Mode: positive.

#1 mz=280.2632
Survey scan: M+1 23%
(55.054,974)[C4H7+] (57.070,419)[C4H9+] (67.054,909)[C5H7+] (69.070,958)[C5H9+] (81.070,999)[C6H9+] (83.085,529)[C6H11+] (93.070,271)[C7H9+] (95.085,923)[C7H11+] (97.101,246)[C7H13+] (109.101,467)[C8H13+]
What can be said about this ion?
The ion is C18H34NO+. Retention time: 0.7 min. Collision energy 50.

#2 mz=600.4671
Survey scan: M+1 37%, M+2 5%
(70.065,121) (71.085,251)[C5H11+] (73.065,66)[C4H9O+] (85.101,149)[C6H13+] (87.044,70)[C4H7O2+] (89.060,999)[C4H9O2+] (101.060,110)[C5H9O2+] (116.071,89) (133.086,280)[C6H13O3+] (177.111,43)[C8H17O4+]
What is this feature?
The ion is C30H66NO10+. Retention time: 0.7 min. Collision energy 50.

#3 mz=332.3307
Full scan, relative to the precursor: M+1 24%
(58.065,373)[C3H8N+] (91.054,999)[C7H7+] (240.268,256)[C16H34N+] (332.331,508)[C23H42N+ (precursor)]
Annotation?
Benzyl-dimethyl-tetradecylammonium, CCCCCCCCCCCCCC[N+](C)(C)Cc1ccccc1 or a close isomer (C23H42N, [M]+). Retention time: 0.4 min. Collision energy 50.
Ranked candidates for C23H42N [M]+: Benzyl-dimethyl-tetradecylammonium, CCCCCCCCCCCCCC[N+](C)(C)Cc1ccccc1, p=0.97 | other, p=0.03

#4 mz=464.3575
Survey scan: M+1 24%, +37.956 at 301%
(57.070,499)[C4H9+ from *CCCC] (73.029,97)[C3H5O2+] (95.128,40) (141.117,38) (171.138,999)[C10H19O2+ from *CCOC(=O)C(CC)CCCC] (258.047,38) (296.861,46)
Which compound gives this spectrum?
C24H46O7, seen as [M+NH4]+; assigned to Tetraethylene glycol di(2-ethylhexanoate), CCCCC(CC)C(=O)OCCOCCOCCOCCOC(=O)C(CC)CCCC. Retention time: 0.7 min. Collision energy 50.
Ranked candidates for C24H46O7 [M+NH4]+: Tetraethylene glycol di(2-ethylhexanoate), CCCCC(CC)C(=O)OCCOCCOCCOCCOC(=O)C(CC)CCCC, p=0.91 | other, p=0.09

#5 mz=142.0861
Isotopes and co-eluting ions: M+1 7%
(60.023,91) (70.065,999)[C4H8N+] (89.065,90) (96.081,384)[C6H10N+] (114.091,119)[C6H12NO+] (142.087,756)[C7H12NO2+ (precursor)]
Which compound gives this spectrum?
The ion is C7H12NO2+. Retention time: 0.5 min. Collision energy 50.
Ranked candidates for C7H11NO2 [M+H]+: CC1OC(=O)C2CCCN12, p=0.14 | other, p=0.86

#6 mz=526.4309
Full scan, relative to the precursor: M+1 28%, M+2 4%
(57.070,469)[C4H9+] (59.049,51)[C3H7O+] (69.070,60)[C5H9+] (71.085,249)[C5H11+] (83.086,66)[C6H11+] (85.101,158)[C6H13+] (87.044,92)[C4H7O2+] (89.060,963) (133.086,342) (227.200,999)[C14H27O2+]
What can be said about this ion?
Ion C27H60NO8+, likely [M+NH4]+ of C27H56O8; structure open. Likely class: Organooxygen compounds. Retention time: 0.7 min. Collision energy 50.
Ranked candidates for C27H56O8 [M+NH4]+: CCCCCCCCCCCCCOCCOCCOCCOCCOCCOCCOCCO, p=0.45 | CC(C)CCCCCCCCCCOCCOCCOCCOCCOCCOCCOCCO, p=0.08 | CCCCCCCCCCCOCCOCCOCCOCCOCCOCCOCCOCC (in silico), p=0.04 | CCCCCCCCCCCCOCC(C)OCCOCCOCCOCCOCCOCCO, p=0.03 | other, p=0.40

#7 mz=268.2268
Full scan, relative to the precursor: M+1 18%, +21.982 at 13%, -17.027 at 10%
(55.018,999)[C3H3O+] (55.054,738)[C4H7+] (57.070,558)[C4H9+] (67.054,783)[C5H7+] (69.070,485)[C5H9+] (71.085,668)[C5H11+] (79.054,482)[C6H7+] (81.070,663)[C6H9+] (95.085,592)[C7H11+] (125.096,629)[C8H13O+]
What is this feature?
The ion is C16H30NO2+. Retention time: 0.8 min. Collision energy 50.

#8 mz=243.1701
(57.964,428) (60.912,474) (84.081,893)[C5H10N+] (98.060,709)[C5H8NO+] (98.096,999)[C6H12N+] (174.854,396)
What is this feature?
The ion is C12H23N2O3+. Retention time: 0.5 min. Collision energy 50.

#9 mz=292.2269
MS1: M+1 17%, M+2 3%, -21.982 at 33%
(55.054,614)[C4H7+] (57.070,999)[C4H9+] (67.054,708)[C5H7+] (79.054,660)[C6H7+] (81.070,739)[C6H9+] (91.054,535)[C7H7+] (93.070,534)[C7H9+] (95.049,775)[C6H7O+] (107.085,576)[C8H11+] (149.096,702)[C10H13O+]
What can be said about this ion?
The ion is C18H30NO2+. Retention time: 0.8 min. Collision energy 50.

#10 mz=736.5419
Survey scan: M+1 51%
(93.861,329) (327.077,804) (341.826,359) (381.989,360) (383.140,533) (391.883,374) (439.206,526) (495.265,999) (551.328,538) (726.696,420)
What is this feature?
No confident match or formula. Retention time: 0.7 min. Collision energy 50.

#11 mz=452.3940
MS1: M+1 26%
(55.054,139)[C4H7+] (57.070,625)[C4H9+] (71.086,338)[C5H11+] (83.085,103)[C6H11+] (85.101,156)[C6H13+] (89.060,999) (111.044,182)[C6H7O2+] (133.086,162) (155.071,315)[C8H11O3+] (163.133,109)[C8H19O3+]
Identity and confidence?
Ion C24H54NO6+, likely [M+NH4]+ of C24H50O6; structure open. Retention time: 0.7 min. Collision energy 50.
Ranked candidates for C24H50O6 [M+NH4]+: CCCCCCCCCCCCCCOCCOCCOCCOCCOCCO, p=0.46 | other, p=0.54

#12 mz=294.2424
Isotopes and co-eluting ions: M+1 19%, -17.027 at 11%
(55.054,705)[C4H7+] (57.070,895)[C4H9+] (67.054,999)[C5H7+] (69.070,519)[C5H9+] (79.054,641)[C6H7+] (81.070,920)[C6H9+] (93.070,641)[C7H9+] (95.086,515)[C7H11+] (179.143,493)[C12H19O+] (277.215,672)[C18H29O2+]
What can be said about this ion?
The ion is C18H32NO2+. Retention time: 0.8 min. Collision energy 50.

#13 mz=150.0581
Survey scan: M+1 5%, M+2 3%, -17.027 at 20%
(42.971,156) (56.049,999)[C3H6N+] (61.011,800)[C2H5S+] (72.911,165) (87.027,221)[C4H7S+] (102.055,191)[C4H8NO2+] (104.053,353)[C4H10NS+] (133.032,148)[C5H9O2S+] (133.864,168)
Identity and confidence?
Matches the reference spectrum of Methionine. Formula C5H11NO2S, ion [M+H]+, structure CSCCC(N)C(=O)O. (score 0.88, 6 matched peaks). Retention time: 0.6 min. Collision energy 50.

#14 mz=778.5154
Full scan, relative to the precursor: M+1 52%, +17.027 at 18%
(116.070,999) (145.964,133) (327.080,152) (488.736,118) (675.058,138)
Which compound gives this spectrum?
Unassigned. Retention time: 0.7 min. Collision energy 50.

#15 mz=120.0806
(56.049,269)[C3H6N+] (74.060,326) (93.070,130)[C7H9+] (102.054,75) (103.054,409)[C8H7+] (120.081,999)[C8H10N+ (precursor)]
Identity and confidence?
The ion is C8H10N+. Retention time: 0.7 min. Collision energy 50.

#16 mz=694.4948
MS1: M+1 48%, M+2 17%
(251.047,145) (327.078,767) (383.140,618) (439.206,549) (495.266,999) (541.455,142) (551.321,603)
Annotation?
Not annotated. Retention time: 0.7 min. Collision energy 50.

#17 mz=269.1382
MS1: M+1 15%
(79.054,136)[C6H7+] (91.054,275)[C7H7+] (93.070,177)[C7H9+] (105.070,125)[C8H9+] (107.085,999)[C8H11+] (117.070,142)[C9H9+] (121.101,145)[C9H13+] (135.080,876)[C9H11O+] (163.075,264)[C10H11O2+] (191.107,130)[C12H15O2+]
Identity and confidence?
Ion C14H21O5+, likely [M+H]+ of C14H20O5; structure open. Retention time: 0.7 min. Collision energy 50.

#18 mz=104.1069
(42.010,143) (56.050,535)[C3H6N+] (58.065,252)[C3H8N+] (60.081,326)[C3H10N+] (61.011,421) (104.107,999)[C5H14NO+ (precursor)]
Which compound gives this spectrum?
The ion is C5H14NO+. May be an in-source fragment. Retention time: 0.7 min. Collision energy 50.

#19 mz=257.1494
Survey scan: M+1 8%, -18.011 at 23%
(54.993,404) (70.065,603)[C4H8N+] (92.124,396) (98.060,960)[C5H8NO+] (98.096,999)[C6H12N+] (115.057,430) (222.786,392)
Which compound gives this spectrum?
The ion is C12H21N2O4+. Retention time: 0.7 min. Collision energy 50.

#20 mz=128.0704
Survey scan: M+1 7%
(44.909,196) (55.054,419)[C4H7+] (58.940,216) (70.065,724)[C4H8N+] (82.065,877)[C5H8N+] (86.061,205)[C4H8NO+] (100.076,999)[C5H10NO+] (128.070,271)[C6H10NO2+ (precursor)]
What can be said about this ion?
The ion is C6H10NO2+. Retention time: 0.5 min. Collision energy 50.
Ranked candidates for C6H9NO2 [M+H]+: 5,6,7,7a-tetrahydro-3H-pyrrolo[1,2-c][1,3]oxazol-1-one, O=C1OCN2CCCC12, p=0.21 | other, p=0.79

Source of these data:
Instrument: Thermo Orbitrap Exploris 240
Run type: pooled QC
Sample metadata: material: Bacterial cells
Study: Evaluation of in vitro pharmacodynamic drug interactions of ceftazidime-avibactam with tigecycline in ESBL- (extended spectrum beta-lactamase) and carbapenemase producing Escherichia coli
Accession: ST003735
